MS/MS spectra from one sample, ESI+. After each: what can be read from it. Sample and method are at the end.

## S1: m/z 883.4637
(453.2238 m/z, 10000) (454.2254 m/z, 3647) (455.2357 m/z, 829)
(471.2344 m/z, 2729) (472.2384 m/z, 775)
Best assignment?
Ion formula C50H68NaO12+; adduct and structure open. Another ion of the same compound would help confirm this. RT = 4.9 min

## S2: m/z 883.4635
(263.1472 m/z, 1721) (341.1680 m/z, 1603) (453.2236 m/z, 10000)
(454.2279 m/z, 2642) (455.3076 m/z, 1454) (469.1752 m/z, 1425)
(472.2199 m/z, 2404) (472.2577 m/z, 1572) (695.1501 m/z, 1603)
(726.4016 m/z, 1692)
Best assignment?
Ion formula C50H68NaO12+; adduct and structure open. Another ion of the same compound would help confirm this. RT = 4.9 min.
Fragment ions: m/z 263.1472 C12H23O6+; m/z 341.1680 C19H26NaO4+; m/z 455.3076 C27H44NaO4+

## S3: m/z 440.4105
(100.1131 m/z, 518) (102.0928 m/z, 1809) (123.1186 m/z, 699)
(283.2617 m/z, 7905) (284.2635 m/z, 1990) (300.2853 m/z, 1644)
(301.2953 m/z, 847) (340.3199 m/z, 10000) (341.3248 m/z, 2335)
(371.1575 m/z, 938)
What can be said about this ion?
C27H54NO3+; most likely C27H53NO3 as [M+H]+. No structure assigned. Likely class: Fatty Acyls. RT = 6.0 min.
Candidates for C27H53NO3 [M+H]+, with the chance of each: CCCCCCCCCCCCCCCC(=O)OCCN1C(C)(C)CC(O)CC1(C)C (in silico), p=0.21; not listed, p=0.79
Fragment ions: m/z 100.1131 C6H14N+; m/z 102.0928 C5H12NO+; m/z 283.2617 C18H35O2+; m/z 300.2853 C18H38NO2+; m/z 340.3199 C21H42NO2+

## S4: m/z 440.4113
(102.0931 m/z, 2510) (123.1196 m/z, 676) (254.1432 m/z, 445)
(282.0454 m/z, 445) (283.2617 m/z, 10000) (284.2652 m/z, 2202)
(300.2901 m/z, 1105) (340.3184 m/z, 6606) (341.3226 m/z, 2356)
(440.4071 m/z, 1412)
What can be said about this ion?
C27H54NO3+; most likely C27H53NO3 as [M+H]+. No structure assigned. RT = 6.0 min.
Candidates for C27H53NO3 [M+H]+, with the chance of each: CCCCCCCCCCCCCCCC(=O)OCCN1C(C)(C)CC(O)CC1(C)C (in silico), p=0.21; not listed, p=0.79
Fragment ions: m/z 283.2617 C18H35O2+; m/z 300.2901 C18H38NO2+; m/z 340.3184 C21H42NO2+; m/z 440.4071 C27H54NO3+ precursor

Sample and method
MS platform: maXis
This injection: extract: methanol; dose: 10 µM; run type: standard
Title: NIH Pharmacologically Active Library
